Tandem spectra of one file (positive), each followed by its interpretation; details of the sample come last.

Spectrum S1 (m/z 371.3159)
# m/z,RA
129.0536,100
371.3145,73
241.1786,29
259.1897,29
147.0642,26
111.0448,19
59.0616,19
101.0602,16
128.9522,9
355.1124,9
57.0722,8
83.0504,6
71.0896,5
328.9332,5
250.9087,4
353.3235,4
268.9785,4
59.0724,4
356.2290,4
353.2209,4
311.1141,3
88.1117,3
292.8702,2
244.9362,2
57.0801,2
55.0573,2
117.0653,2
Likely formula C22H42O4 ([M+H]+, ion C22H43O4+). Likely class: Fatty Acyls. Estimated probability 0.97. Retention time: 0.1 min.
Chance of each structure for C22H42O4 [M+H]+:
30% Di(2-ethylhexyl) adipate, CCCCC(CC)COC(=O)CCCCC(=O)OCC(CC)CCCC
12% Dioctyl adipate, CCCCCCCCOC(=O)CCCCC(=O)OCCCCCCCC
4% bis(6-methylheptyl) hexanedioate, CC(C)CCCCCOC(=O)CCCCC(=O)OCCCCCC(C)C
54% none of these
Peak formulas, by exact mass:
m/z 371.3145 C22H43O4+ (precursor)
m/z 259.1897 C14H27O4+
m/z 241.1786 C14H25O3+
m/z 147.0642 C6H11O4+
m/z 129.0536 C6H9O3+
m/z 111.0448 C6H7O2+
m/z 101.0602 C5H9O2+
m/z 83.0504 C5H7O+

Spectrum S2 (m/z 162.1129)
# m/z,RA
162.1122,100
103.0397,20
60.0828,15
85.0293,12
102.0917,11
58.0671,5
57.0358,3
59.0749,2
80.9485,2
Ion formula C7H16NO3+; adduct and structure open. Estimated probability 1.00. Retention time: 0.4 min.
Peak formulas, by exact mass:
m/z 162.1122 C7H16NO3+ (precursor)
m/z 103.0397 C4H7O3+
m/z 102.0917 C5H12NO+
m/z 85.0293 C4H5O2+

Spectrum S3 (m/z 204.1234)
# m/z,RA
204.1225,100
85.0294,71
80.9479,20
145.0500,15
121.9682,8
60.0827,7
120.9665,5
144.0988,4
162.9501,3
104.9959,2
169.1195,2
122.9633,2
Ion formula C9H18NO4+; adduct and structure open. Estimated probability 1.00. Retention time: 0.4 min.
Peak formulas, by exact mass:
m/z 204.1225 C9H18NO4+ (precursor)
m/z 145.0500 C6H9O4+
m/z 85.0294 C4H5O2+

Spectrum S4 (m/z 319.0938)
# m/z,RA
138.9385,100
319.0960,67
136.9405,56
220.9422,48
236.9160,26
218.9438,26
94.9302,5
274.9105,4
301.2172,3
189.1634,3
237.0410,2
No annotation. Retention time: 0.5 min.

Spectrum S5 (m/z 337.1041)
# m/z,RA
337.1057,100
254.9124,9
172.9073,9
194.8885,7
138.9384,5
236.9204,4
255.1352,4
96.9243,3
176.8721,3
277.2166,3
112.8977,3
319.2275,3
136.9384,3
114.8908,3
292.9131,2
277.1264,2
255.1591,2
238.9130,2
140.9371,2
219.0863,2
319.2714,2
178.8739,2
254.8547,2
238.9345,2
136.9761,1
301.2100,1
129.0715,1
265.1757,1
Not annotated. Retention time: 0.5 min.

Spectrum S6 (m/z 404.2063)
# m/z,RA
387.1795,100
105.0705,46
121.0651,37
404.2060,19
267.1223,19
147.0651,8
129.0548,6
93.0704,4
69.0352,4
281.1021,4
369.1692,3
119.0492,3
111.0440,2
Likely formula C22H26O6 ([M+NH4]+, ion C22H30NO6+). Estimated probability 0.99. Retention time: 0.5 min.
Chance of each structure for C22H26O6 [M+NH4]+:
47% Cc1ccc(C2OC3COC(c4ccc(C)cc4)OC3C(C(O)CO)O2)cc1
6% Cc1cccc(C2OC3COC(c4cccc(C)c4)OC3C(C(O)CO)O2)c1
5% Cc1ccccc1C1OC2COC(c3ccccc3C)OC2C(C(O)CO)O1
4% Cc1ccc(C2OCC(C3OC(c4ccc(C)cc4)OC3C(O)CO)O2)cc1
38% none of these
Peak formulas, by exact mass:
m/z 404.2060 C22H30NO6+ (precursor)
m/z 387.1795 C22H27O6+
m/z 267.1223 C14H19O5+
m/z 147.0651 C6H11O4+
m/z 129.0548 C6H9O3+
m/z 121.0651 C8H9O+
m/z 105.0705 C8H9+
m/z 93.0704 C7H9+

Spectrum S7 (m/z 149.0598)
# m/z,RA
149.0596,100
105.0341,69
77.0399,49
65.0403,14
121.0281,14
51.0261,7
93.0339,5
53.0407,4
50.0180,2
Ion formula C9H9O2+; adduct and structure open. Estimated probability 1.00. Retention time: 0.7 min.
Peak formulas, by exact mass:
m/z 149.0596 C9H9O2+ (precursor)
m/z 121.0281 C7H5O2+
m/z 105.0341 C7H5O+
m/z 93.0339 C6H5O+
m/z 77.0399 C6H5+

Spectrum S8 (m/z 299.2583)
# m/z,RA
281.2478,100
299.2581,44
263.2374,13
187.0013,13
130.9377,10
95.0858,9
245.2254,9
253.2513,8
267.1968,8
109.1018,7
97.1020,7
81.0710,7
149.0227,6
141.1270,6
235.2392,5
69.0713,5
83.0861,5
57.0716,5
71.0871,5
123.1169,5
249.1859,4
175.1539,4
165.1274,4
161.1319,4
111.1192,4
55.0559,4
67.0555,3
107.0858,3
Likely formula C18H34O3 ([M+H]+, ion C18H35O3+). Estimated probability 0.96. Retention time: 1.0 min.
Chance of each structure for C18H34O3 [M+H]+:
16% 10-Oxooctadecanoic acid, CCCCCCCCC(=O)CCCCCCCCC(=O)O
7% FA 18:1+1O, CCCCCCCCC1OC1CCCCCCCC(=O)O
4% 9-Oxooctadecanoic acid, CCCCCCCCCC(=O)CCCCCCCC(=O)O
4% 8-oxo-octadecanoic acid, CCCCCCCCCCC(=O)CCCCCCC(=O)O
69% none of these
Peak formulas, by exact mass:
m/z 299.2581 C18H35O3+ (precursor)
m/z 281.2478 C18H33O2+
m/z 263.2374 C18H31O+
m/z 253.2513 C17H33O+
m/z 245.2254 C18H29+
m/z 141.1270 C9H17O+
m/z 123.1169 C9H15+
m/z 109.1018 C8H13+
m/z 97.1020 C7H13+
m/z 95.0858 C7H11+
m/z 83.0861 C6H11+
m/z 81.0710 C6H9+
m/z 69.0713 C5H9+

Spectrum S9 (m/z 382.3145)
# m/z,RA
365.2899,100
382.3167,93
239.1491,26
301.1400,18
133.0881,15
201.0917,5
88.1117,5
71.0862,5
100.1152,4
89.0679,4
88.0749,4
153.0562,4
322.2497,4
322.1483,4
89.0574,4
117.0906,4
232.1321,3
Likely formula C19H40O6 ([M+NH4]+, ion C19H44NO6+). Estimated probability 0.94. Retention time: 1.0 min.
Chance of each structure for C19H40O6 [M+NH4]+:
10% CC(C)CCCCCCOCCOCCOCCOCCOCCO
6% 3,6,9,12,15-Pentaoxatetracosan-1-ol, CCCCCCCCCOCCOCCOCCOCCOCCO
6% CCC(C)CCCCCOCCOCCOCCOCCOCCO
78% none of these
Peak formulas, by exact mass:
m/z 382.3167 C19H44NO6+ (precursor)
m/z 365.2899 C19H41O6+
m/z 239.1491 C10H23O6+
m/z 71.0862 C5H11+

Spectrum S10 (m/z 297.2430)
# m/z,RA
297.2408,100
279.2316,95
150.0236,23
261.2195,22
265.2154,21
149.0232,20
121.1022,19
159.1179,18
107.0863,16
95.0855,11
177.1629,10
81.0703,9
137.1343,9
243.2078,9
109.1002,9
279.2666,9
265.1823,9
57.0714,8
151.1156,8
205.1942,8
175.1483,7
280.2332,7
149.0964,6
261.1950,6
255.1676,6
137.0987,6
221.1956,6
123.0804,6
Ion formula C18H33O3+; adduct and structure open. Estimated probability 1.00. Retention time: 1.1 min.
Peak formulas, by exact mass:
m/z 297.2408 C18H33O3+ (precursor)
m/z 279.2316 C18H31O2+
m/z 265.2154 C17H29O2+
m/z 261.2195 C18H29O+
m/z 205.1942 C15H25+
m/z 177.1629 C13H21+
m/z 159.1179 C12H15+
m/z 149.0964 C10H13O+
m/z 123.0804 C8H11O+
m/z 121.1022 C9H13+
m/z 109.1002 C8H13+
m/z 107.0863 C8H11+
m/z 95.0855 C7H11+
m/z 81.0703 C6H9+

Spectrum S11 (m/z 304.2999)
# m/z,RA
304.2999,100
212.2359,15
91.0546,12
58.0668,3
Benzododecinium, CCCCCCCCCCCC[N+](C)(C)Cc1ccccc1 or a close isomer (C21H38N, [M]+). Estimated probability 0.96. Retention time: 1.1 min.
Chance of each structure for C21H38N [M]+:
96% Benzododecinium, CCCCCCCCCCCC[N+](C)(C)Cc1ccccc1
4% none of these
Peak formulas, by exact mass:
m/z 304.2999 C21H38N+ (precursor)
m/z 212.2359 C14H30N+
m/z 91.0546 C7H7+

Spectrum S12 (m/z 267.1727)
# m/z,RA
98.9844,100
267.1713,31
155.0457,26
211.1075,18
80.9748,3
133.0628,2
[M+H]+ of C12H27O4P: Tributyl phosphate, CCCCOP(=O)(OCCCC)OCCCC. Likely class: Organic phosphoric acids and derivatives. Estimated probability 0.92. Retention time: 1.1 min.
Chance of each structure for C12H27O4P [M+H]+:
92% Tributyl phosphate, CCCCOP(=O)(OCCCC)OCCCC
8% none of these
Peak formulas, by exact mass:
m/z 267.1713 C12H28O4P+ (precursor)
m/z 211.1075 C8H20O4P+
m/z 155.0457 C4H12O4P+
m/z 98.9844 H4O4P+

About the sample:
Run type: pooled QC
Project: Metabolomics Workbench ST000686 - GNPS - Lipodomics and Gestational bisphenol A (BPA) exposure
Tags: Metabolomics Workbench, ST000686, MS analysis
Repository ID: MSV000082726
